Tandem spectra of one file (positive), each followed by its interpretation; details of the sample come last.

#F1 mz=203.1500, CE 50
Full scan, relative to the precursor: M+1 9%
(203.150 436)[C8H19N4O2+ precursor] (158.129 176)[C7H16N3O+] (133.096 28) (119.140 28) (116.071 332)[C5H10NO2+] (112.112 32) (88.087 339)[C3H10N3+] (72.081 75)[C4H10N+] (71.060 276)[C3H7N2+] (70.065 1000)[C4H8N+] (46.065 458)[C2H8N+]
Call: Likely formula C8H18N4O2 ([M+H]+, ion C8H19N4O2+). RT 10.9 min.

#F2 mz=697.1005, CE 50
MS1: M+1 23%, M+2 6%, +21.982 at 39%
(137.046 1000)[C5H5N4O+] (97.028 56)[C5H5O2+]
Call: Ion formula C20H27N8O16P2+; adduct and structure open. RT 11.9 min.
Structure candidates for C10H13N4O8P [2M+H]+, most likely first: 30% Inosine-5'-monophosphate, O=c1nc[nH]c2c1ncn2C1OC(COP(=O)(O)O)C(O)C1O; 70% not listed

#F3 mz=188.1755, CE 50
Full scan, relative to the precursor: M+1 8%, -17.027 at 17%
(188.176 128)[C9H22N3O+ precursor] (171.150 141)[C9H19N2O+] (161.118 31) (117.103 56)[C5H13N2O+ (*NCCCNC(C)=O)] (114.092 39)[C6H12NO+] (100.076 686)[C5H10NO+ (*CCCNC(C)=O)] (72.081 1000)[C4H10N+ (*CCCCN)] (72.044 54)[C3H6NO+] (58.065 47)[C3H8N+]
Call: N1-Acetylspermidine, C9H21N3O, [M+H]+, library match (level 2). SMILES C(CN)CCNCCCNC(C)=O. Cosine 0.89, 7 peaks. RT 12.7 min.

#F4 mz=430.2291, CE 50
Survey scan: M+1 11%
(430.227 145)[C18H32N5O7+ precursor] (158.915 164) (141.102 163)[C7H13N2O+] (129.102 206)[C6H13N2O+] (84.081 330)[C5H10N+] (70.065 1000)[C4H8N+]
Call: Likely formula C18H31N5O7 ([M+H]+, ion C18H32N5O7+). RT 13.2 min.

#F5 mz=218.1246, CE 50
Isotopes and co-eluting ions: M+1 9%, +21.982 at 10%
(218.127 142)[C7H16N5O3+ precursor] (201.099 199) (175.119 747)[C6H15N4O2+] (116.071 398)[C5H10NO2+] (115.085 138) (70.065 1000)[C4H8N+] (60.056 290)
Call: Likely formula C7H15N5O3 ([M+H]+, ion C7H16N5O3+). RT 10.9 min.
Structure candidates for C7H15N5O3 [M+H]+, most likely first: 13% carbamoyl 2-amino-5-(diaminomethylideneamino)pentanoate, NC(=O)OC(=O)C(N)CCCN=C(N)N; 9% NC(=O)NC(CCCN=C(N)N)C(=O)O; 78% not listed

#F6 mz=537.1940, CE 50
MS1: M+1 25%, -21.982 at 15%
(449.667 278) (280.093 564)[C14H16O6+•] (221.019 810) (173.853 231) (124.158 256) (104.107 1000)[C5H14NO+] (91.917 279) (73.026 217)
Call: Ion formula C16H40N2NaO12P2+; adduct and structure open. RT 10.3 min.

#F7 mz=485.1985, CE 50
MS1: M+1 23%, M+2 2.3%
(455.834 36) (351.225 37) (237.134 188) (226.040 34) (209.140 348)[C10H17N4O+] (164.117 195)[C9H14N3+] (110.071 1000)[C5H8N3+] (95.061 83)[C5H7N2+] (83.060 47)[C4H7N2+] (68.081 41)
Call: Likely formula C19H28N6O9 ([M+H]+, ion C19H29N6O9+). RT 13.3 min.
Structure candidates for C19H28N6O9 [M+H]+, most likely first: 14% CC(C)C(NC(=O)C(N)Cc1cnc[nH]1)C(=O)NC(CC(=O)O)C(=O)NC(CC(=O)O)C(=O)O (in silico); 86% not listed

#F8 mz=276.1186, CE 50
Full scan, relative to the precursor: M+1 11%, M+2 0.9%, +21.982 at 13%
(209.108 56) (147.077 121)[C5H11N2O3+] (130.050 586)[C5H8NO3+] (84.044 1000)[C4H6NO+]
Call: Ion formula C10H18N3O6+; adduct and structure open. RT 12.6 min.

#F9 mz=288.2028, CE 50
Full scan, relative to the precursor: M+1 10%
(288.203 1000)[C12H26N5O3+ precursor] (235.225 499) (175.119 933)[C6H15N4O2+] (173.963 416) (86.096 902)[C5H12N+] (70.065 972)[C4H8N+] (60.056 612)
Call: Likely formula C12H25N5O3 ([M+H]+, ion C12H26N5O3+). RT 10.9 min.

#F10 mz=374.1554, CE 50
(217.029 121) (212.037 110) (199.107 115)[C9H15N2O3+] (130.086 121)[C6H12NO2+] (84.044 116)[C4H6NO+] (70.065 1000)[C4H8N+]
Call: Likely formula C15H23N3O8 ([M+H]+, ion C15H24N3O8+). RT 11.4 min.

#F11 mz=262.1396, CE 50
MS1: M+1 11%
(176.986 140) (147.113 207)[C6H15N2O2+] (130.087 277)[C6H12NO2+] (129.103 175)[C6H13N2O+] (84.081 1000)[C5H10N+]
Call: Likely formula C10H19N3O5 ([M+H]+, ion C10H20N3O5+). RT 13.4 min.
Structure candidates for C10H19N3O5 [M+H]+, most likely first: 48% Aspartylysine, NCCCCC(NC(=O)CC(N)C(=O)O)C(=O)O; 3% Alpha-Aspartyl-lysine, NCCCCC(NC(=O)C(N)CC(=O)O)C(=O)O; 49% not listed

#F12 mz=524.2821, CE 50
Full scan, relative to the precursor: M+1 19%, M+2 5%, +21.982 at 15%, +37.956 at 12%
(270.144 379)[C12H20N3O4+] (199.109 336) (156.203 182) (156.077 950)[C6H10N3O2+] (141.102 165)[C7H13N2O+] (110.072 482)[C5H8N3+] (72.081 200)[C4H10N+] (70.065 1000)[C4H8N+]
Call: Ion formula C23H38N7O7+; adduct and structure open. RT 10.9 min.

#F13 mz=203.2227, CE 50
(158.129 336) (154.814 93) (116.071 359) (112.112 184) (88.087 277)[C3H10N3+] (84.081 135)[C5H10N+] (72.081 111)[C4H10N+] (71.060 300)[C3H7N2+] (70.065 1000)[C4H8N+] (46.065 349)[C2H8N+]
Call: Ion formula C10H27N4+; adduct and structure open. RT 10.8 min.
Structure candidates for C10H26N4 [M+H]+, most likely first: 20% Spermine, NCCCNCCCCNCCCN; 80% not listed

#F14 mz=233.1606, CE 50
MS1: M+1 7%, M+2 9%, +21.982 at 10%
(233.161 344)[C9H21N4O3+ precursor] (174.113 453)[C8H16NO3+] (165.868 279) (130.096 319) (128.107 1000)[C7H14NO+] (110.096 417)[C7H12N+] (70.065 814)[C4H8N+]
Call: Likely formula C9H20N4O3 ([M+H]+, ion C9H21N4O3+). RT 11.0 min.
Structure candidates for C9H20N4O3 [M+H]+, most likely first: 16% CC(O)CNC(CCCN=C(N)N)C(=O)O (in silico); 84% not listed

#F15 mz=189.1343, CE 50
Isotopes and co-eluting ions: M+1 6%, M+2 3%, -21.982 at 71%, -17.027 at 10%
(145.006 79) (130.087 178)[C6H12NO2+] (70.065 1000)[C4H8N+] (60.056 285) (60.052 72)
Call: Likely formula C7H16N4O2 ([M+H]+, ion C7H17N4O2+). RT 10.5 min.
Structure candidates for C7H16N4O2 [M+H]+, most likely first: 22% Arginine methyl ester, COC(=O)C(N)CCCN=C(N)N; 78% not listed

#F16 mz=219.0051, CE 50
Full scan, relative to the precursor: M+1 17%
(121.029 1000)[C7H5O2+] (98.984 305)[H4O4P+] (93.034 813)[C6H5O+] (65.039 761)[C5H5+]
Call: Ion formula C7H8O6P+; adduct and structure open. RT 13.7 min.

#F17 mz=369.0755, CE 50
(369.079 497)[C10H22N2NaO7S2+ precursor] (150.092 295) (84.081 1000)[C5H10N+] (58.065 861)[C3H8N+]
Call: Likely formula C10H22N2O7S2 ([M+Na]+, ion C10H22N2NaO7S2+). This ion alone may not settle the call. RT 11.3 min.

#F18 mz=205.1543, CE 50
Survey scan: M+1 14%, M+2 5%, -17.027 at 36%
(205.155 606)[C9H21N2O3+ precursor] (146.080 541)[C6H12NO3+] (130.123 737)[C7H16NO+] (128.071 667)[C6H10NO2+] (100.076 921)[C5H10NO+] (84.044 896)[C4H6NO+] (83.049 414)[C5H7O+] (63.072 292) (60.081 1000)[C3H10N+]
Call: Ion formula C9H21N2O3+; adduct and structure open. RT 12.4 min.
Structure candidates for C9H20N2O3 [M+H]+, most likely first: 38% 3-Hydroxy-N6,N6,N6-trimethyl-lysine, C[N+](C)(C)CCCC(O)C(N)C(=O)[O-]; 62% not listed

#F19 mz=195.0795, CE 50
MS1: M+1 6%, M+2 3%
(195.079 1000)[C6H15N2O3S+ precursor] (152.038 204)[C4H10NO3S+] (136.048 42) (99.092 190)[C5H11N2+] (89.060 106)[C4H9O2+] (87.092 163)[C4H11N2+] (86.084 45) (70.065 122)[C4H8N+] (45.033 320)[C2H5O+] (44.050 54)[C2H6N+]
Call: Ion formula C6H15N2O3S+; adduct and structure open. Class: Diazinanes. RT 10.7 min.

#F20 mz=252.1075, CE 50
(206.103 532)[C8H16NO5+] (172.852 393) (90.923 429) (84.044 1000)[C4H6NO+]
Call: Ion formula C9H18NO7+; adduct and structure open. RT 11.4 min.
Structure candidates for C9H17NO7 [M+H]+, most likely first: 28% CC(OC(C(N)C=O)C(O)C(O)CO)C(=O)O; 8% Muramic acid, CC(OC1C(N)C(O)OC(CO)C1O)C(=O)O; 4% CC(N)(C(=O)O)C1OC(CO)C(O)C(O)C1O; 60% not listed

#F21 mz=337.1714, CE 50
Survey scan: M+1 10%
(337.173 478)[C12H25N4O7+ precursor] (317.288 96) (257.160 128)[C11H21N4O3+] (158.093 99)[C6H12N3O2+] (142.958 107) (130.098 233)[C5H12N3O+] (125.043 265) (124.039 231)[C6H6NO2+] (116.071 114)[C5H10NO2+] (114.102 230)[C5H12N3+] (112.087 155)[C5H10N3+] (98.032 115) (97.076 94)[C5H9N2+] (84.081 104)[C5H10N+] (72.081 142)[C4H10N+] (70.065 1000)[C4H8N+] (60.056 243)
Call: Likely formula C12H24N4O7 ([M+H]+, ion C12H25N4O7+). RT 13.7 min.
Structure candidates for C12H24N4O7 [M+H]+, most likely first: 4% NC(N)=NCCCC(NCC(=O)C(O)C(O)C(O)CO)C(=O)O; 4% N2-Fructopyranosylarginine, N=C(N)NCCCC(NCC1(O)OCC(O)C(O)C1O)C(=O)O; 4% NC(N)=NCCCC(N)C(=O)OCC1OC(O)C(O)C(O)C1O; 88% not listed

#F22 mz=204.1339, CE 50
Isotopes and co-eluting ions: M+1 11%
(144.893 88) (130.087 323)[C6H12NO2+] (129.102 267)[C6H13N2O+] (84.081 1000)[C5H10N+] (64.899 85)
Call: Likely formula C8H17N3O3 ([M+H]+, ion C8H18N3O3+). RT 14.3 min.
Structure candidates for C8H17N3O3 [M+H]+, most likely first: 51% GK dipeptide, NCCCCC(NC(=O)CN)C(=O)O; 10% lysylglycine, NCCCCC(N)C(=O)NCC(=O)O; 39% not listed

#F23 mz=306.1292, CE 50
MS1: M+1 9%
(195.964 100) (177.088 125) (166.979 99) (159.077 198)[C6H11N2O3+] (84.044 640)[C4H6NO+] (81.048 107) (74.060 1000)[C3H8NO+] (58.065 236)[C3H8N+] (56.049 278)[C3H6N+]
Call: Likely formula C11H19N3O7 ([M+H]+, ion C11H20N3O7+). RT 12.3 min.

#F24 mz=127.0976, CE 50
(127.098 512)[C5H11N4+ precursor] (110.072 318)[C5H8N3+] (92.958 105) (85.076 1000)[C4H9N2+] (68.050 174)[C4H6N+] (43.029 131)
Call: Likely formula C5H10N4 ([M+H]+, ion C5H11N4+). RT 13.1 min.
Structure candidates for C5H10N4 [M+H]+, most likely first: 49% 2-(3-cyanopropyl)guanidine, N#CCCCN=C(N)N; 4% 5,6-dihydro-1H-pyridazine-2-carboximidamide, N=C(N)N1C=CCCN1; 47% not listed

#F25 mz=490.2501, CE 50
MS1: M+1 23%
(490.253 196)[C20H36N5O9+ precursor] (375.224 167)[C16H31N4O6+] (374.451 141) (260.198 252) (205.888 127) (168.027 116) (147.113 383)[C6H15N2O2+] (130.086 403)[C6H12NO2+] (129.102 231)[C6H13N2O+] (94.039 119)[C4H4N3+] (88.040 213)[C3H6NO2+] (86.096 1000)[C5H12N+] (84.081 712)[C5H10N+]
Call: Likely formula C20H35N5O9 ([M+H]+, ion C20H36N5O9+). Class: Polypeptides. RT 12.2 min.
Structure candidates for C20H35N5O9 [M+H]+, most likely first: 6% CC(C)CC(NC(=O)C(CC(=O)O)NC(=O)C(N)CC(=O)O)C(=O)NC(CCCCN)C(=O)O (in silico); 4% CCC(C)C(NC(=O)C(CC(=O)O)NC(=O)C(N)CC(=O)O)C(=O)NC(CCCCN)C(=O)O (in silico); 90% not listed

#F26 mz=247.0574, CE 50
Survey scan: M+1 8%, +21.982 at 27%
(170.957 257) (139.088 213) (98.984 1000)[H4O4P+] (98.977 213) (67.889 175)
Call: Ion formula C6H16O8P+; adduct and structure open. RT 10.5 min.
Structure candidates for C6H15O8P [M+H]+, most likely first: 43% glycero-3-phospho-(1'-glycerol), O=P(O)(OCC(O)CO)OCC(O)CO; 5% O=P(O)(OCC(O)CO)OC(CO)CO; 52% not listed

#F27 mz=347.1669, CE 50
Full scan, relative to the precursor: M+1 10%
(298.165 221) (252.984 234) (232.142 657) (175.119 351)[C6H15N4O2+] (158.093 254)[C6H12N3O2+] (88.040 261)[C3H6NO2+] (70.065 1000)[C4H8N+] (60.056 347)
Call: Likely formula C12H22N6O6 ([M+H]+, ion C12H23N6O6+). RT 13.9 min.

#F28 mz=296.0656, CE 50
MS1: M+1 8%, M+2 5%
(296.066 110)[C8H20KNO6P+ precursor] (280.124 30) (236.992 211)[C5H11KO6P+ (*CCOP(=O)([O-])OCC(O)CO)] (104.107 1000)[C5H14NO+ choline] (86.096 386)[C5H12N+] (71.074 44) (60.081 41)[C3H10N+ protonated trimethylamine] (58.920 33)
Call: [M+K]+ of C8H20NO6P: Glycero-3-phosphocholine, C[N+](C)(C)CCOP(=O)([O-])OCC(O)CO. RT 10.3 min.
Structure candidates for C8H20NO6P [M+K]+, most likely first: 95% Glycero-3-phosphocholine, C[N+](C)(C)CCOP(=O)([O-])OCC(O)CO; 5% not listed

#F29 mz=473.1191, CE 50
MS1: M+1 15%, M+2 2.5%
(344.066 459)[C10H20NO8P2+] (264.099 573)[C10H19NO5P+] (246.029 159) (184.130 36) (184.073 1000)[C5H15NO4P+] (125.000 155)[C2H6O4P+] (104.107 29) (86.096 338)[C5H12N+] (81.033 563)[C5H5O+] (60.081 65)[C3H10N+]
Call: Likely formula C14H26N4O10P2 ([M+H]+, ion C14H27N4O10P2+). RT 13.0 min.
Structure candidates for C14H26N4O10P2 [M+H]+, most likely first: 31% C[N+](C)(C)CCOP(=O)(O)OP(=O)([O-])OCC1OC(n2ccc(N)nc2=O)CC1O; 69% not listed

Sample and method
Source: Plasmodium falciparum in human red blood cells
MS platform: Thermo Orbitrap Exploris 240
Strain: PfD7-GFP
Health: infected
Material: red blood cells
Treatment: vehicle (DMSO)
Time: 8 h
Sample: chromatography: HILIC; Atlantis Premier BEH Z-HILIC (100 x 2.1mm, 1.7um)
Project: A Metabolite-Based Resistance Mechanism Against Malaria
